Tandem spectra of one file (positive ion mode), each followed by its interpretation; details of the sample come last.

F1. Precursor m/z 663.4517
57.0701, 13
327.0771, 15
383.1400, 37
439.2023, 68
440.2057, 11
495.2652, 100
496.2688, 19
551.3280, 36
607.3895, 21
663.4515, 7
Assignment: C42H63O4P, seen as [M+H]+. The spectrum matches Tris(2,4-di-tert-butylphenyl)phosphate, c1(C(C)(C)C)ccc(OP(=O)(Oc2ccc(C(C)(C)C)cc2C(C)(C)C)Oc2ccc(C(C)(C)C)cc2C(C)(C)C)c(C(C)(C)C)c1 (MSI level 2). Isomers are not excluded. Retention 11.6 min.
Annotated peaks: 663.4515 = precursor; 607.3895 = C38H56O4P+ loss of C4H8; 551.3280 = C34H48O4P+; 495.2652 = C30H40O4P+; 439.2023 = C26H32O4P+; 383.1400 = C22H24O4P+; 327.0771 = C18H16O4P+

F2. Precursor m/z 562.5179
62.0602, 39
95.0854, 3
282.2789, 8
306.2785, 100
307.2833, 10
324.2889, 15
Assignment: Likely formula C36H67NO3 ([M+H]+, ion C36H68NO3+). Retention 11.6 min.
Annotated peaks: 324.2889 = C20H38NO2+; 306.2785 = C20H36NO+; 282.2789 = C18H36NO+; 62.0602 = C2H8NO+
Candidates for C36H67NO3 [M+H]+, with the chance of each: 0.15 CCCCCC=CCC=CCCCCCCCC(=O)NCCOC(=O)CCCCCCCCCCCCCCC (in silico); 0.07 N-hexadecanoyl-N-(2-hydroxyethyl)octadeca-9,12-dienamide, CCCCCC=CCC=CCCCCCCCC(=O)N(CCO)C(=O)CCCCCCCCCCCCCCC; 0.06 2-(hexadecanoylamino)ethyl (9Z,12Z)-octadeca-9,12-dienoate, CCCCCC=CCC=CCCCCCCCC(=O)OCCNC(=O)CCCCCCCCCCCCCCC; 0.72 not listed

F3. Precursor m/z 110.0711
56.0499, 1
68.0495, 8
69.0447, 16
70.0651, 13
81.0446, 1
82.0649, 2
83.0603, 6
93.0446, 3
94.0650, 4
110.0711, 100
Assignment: The ion is C5H8N3+. Retention 11.5 min.
Annotated peaks: 110.0711 = precursor; 93.0446 = C5H5N2+ loss of NH3; 83.0603 = C4H7N2+ loss of HCN; 81.0446 = C4H5N2+ loss of CH3N; 70.0651 = C4H8N+ loss of CN2; 69.0447 = C3H5N2+ loss of C2H3N; 68.0495 = C4H6N+ loss of CH2N2; 56.0499 = C3H6N+ loss of C2H2N2

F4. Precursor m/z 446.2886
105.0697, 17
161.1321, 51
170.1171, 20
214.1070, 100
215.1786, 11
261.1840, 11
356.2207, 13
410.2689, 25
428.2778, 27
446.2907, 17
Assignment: Level 3: related to the [M+H]+ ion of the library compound, CCC(C)c1c(O)c(C(=O)C2C3C(C)CC(C)CC3C=CC2C2(C)OC2C)c(O)n1C, with +O (+15.9949 Da). Ion C26H40NO5+, neutral C26H39NO5. Treat the relationship as a lead only. Retention 11.5 min.
Annotated peaks: 446.2907 = precursor; 428.2778 = C26H38NO4+ loss of H2O; 410.2689 = C26H36NO3+ loss of 2 H2O; 356.2207 = C22H30NO3+ loss of C4H10O2; 261.1840 = C17H25O2+; 215.1786 = C16H23+; 214.1070 = C10H16NO4+; 170.1171 = C9H16NO2+; 161.1321 = C12H17+; 105.0697 = C8H9+

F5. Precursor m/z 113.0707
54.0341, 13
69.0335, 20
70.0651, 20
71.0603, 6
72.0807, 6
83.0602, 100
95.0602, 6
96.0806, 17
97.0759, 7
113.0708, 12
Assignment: Likely formula C5H8N2O ([M+H]+, ion C5H9N2O+). Retention 11.5 min.
Annotated peaks: 113.0708 = precursor; 95.0602 = C5H7N2+ loss of H2O; 83.0602 = C4H7N2+ loss of CH2O; 71.0603 = C3H7N2+ loss of C2H2O; 70.0651 = C4H8N+ loss of HNCO; 69.0335 = C4H5O+ loss of CH4N2; 54.0341 = C3H4N+ loss of C2H5NO
Candidates for C5H8N2O [M+H]+, with the chance of each: 0.28 2H-pyrimidin-1-ylmethanol, OCN1C=CC=NC1; 0.72 not listed

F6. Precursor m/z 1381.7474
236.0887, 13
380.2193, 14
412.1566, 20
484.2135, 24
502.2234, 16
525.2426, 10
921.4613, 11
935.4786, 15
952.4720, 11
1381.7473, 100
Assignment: No confident match or formula. Retention 11.6 min.

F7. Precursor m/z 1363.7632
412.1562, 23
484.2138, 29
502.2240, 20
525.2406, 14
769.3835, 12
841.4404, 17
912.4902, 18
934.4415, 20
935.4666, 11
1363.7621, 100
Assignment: Unassigned. Retention 11.5 min.

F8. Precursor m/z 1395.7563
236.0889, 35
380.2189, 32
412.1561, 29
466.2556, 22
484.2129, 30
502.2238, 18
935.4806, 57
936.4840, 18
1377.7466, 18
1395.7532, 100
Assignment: No confident match or formula. Retention 11.5 min.

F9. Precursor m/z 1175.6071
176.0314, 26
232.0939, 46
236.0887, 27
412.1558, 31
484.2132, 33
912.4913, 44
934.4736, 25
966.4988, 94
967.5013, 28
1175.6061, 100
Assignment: Unknown. Retention 11.5 min.

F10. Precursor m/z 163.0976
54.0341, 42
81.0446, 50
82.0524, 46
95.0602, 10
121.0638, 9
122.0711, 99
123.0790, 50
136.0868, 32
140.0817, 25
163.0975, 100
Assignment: The ion is C8H11N4+. Retention 11.5 min.
Annotated peaks: 163.0975 = precursor; 136.0868 = C7H10N3+ loss of HCN; 123.0790 = C6H9N3+•; 122.0711 = C6H8N3+ loss of C2H3N; 95.0602 = C5H7N2+ loss of C3H4N2; 81.0446 = C4H5N2+ loss of C4H6N2; 54.0341 = C3H4N+

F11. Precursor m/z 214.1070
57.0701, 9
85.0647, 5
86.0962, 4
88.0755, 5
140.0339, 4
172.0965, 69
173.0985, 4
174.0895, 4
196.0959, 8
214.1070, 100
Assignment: The ion is C10H16NO4+. Retention 11.5 min.
Annotated peaks: 214.1070 = precursor; 196.0959 = C10H14NO3+ loss of H2O; 172.0965 = C8H14NO3+ loss of C2H2O; 140.0339 = C6H6NO3+ loss of C4H10O; 88.0755 = C4H10NO+; 86.0962 = C5H12N+; 85.0647 = C5H9O+; 57.0701 = C4H9+

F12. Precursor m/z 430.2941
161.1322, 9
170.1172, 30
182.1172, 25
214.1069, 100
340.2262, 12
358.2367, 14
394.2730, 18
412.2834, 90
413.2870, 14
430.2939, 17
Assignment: Level 2: C26H39NO4 | [M+H]+ | CCC(C)c1c(O)c(C(=O)C2C3C(C)CC(C)CC3C=CC2C2(C)OC2C)c(O)n1C A positional isomer or stereoisomer could give the same spectrum. Retention 11.5 min.
Annotated peaks: 430.2939 = precursor; 412.2834 = C26H38NO3+ loss of H2O; 394.2730 = C26H36NO2+ loss of 2 H2O; 358.2367 = C22H32NO3+ (piece *C1C=CC2CC(C)CC(C)C2C1C(=O)c1c(O)c(C(C)CC)n(C)c1O); 340.2262 = C22H30NO2+ loss of C4H10O2; 214.1069 = C10H16NO4+; 182.1172 = C10H16NO2+; 170.1172 = C9H16NO2+ (piece *c1c(O)c(C(C)CC)n(C)c1O); 161.1322 = C12H17+

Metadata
Sample origin: Alternaria
Acquired on: Q Exactive
Material: fungal culture extract
Method: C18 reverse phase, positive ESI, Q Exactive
Extract: ethyl acetate
Time: 3 weeks
Project: Chemical and Genetic Fungal Diversity
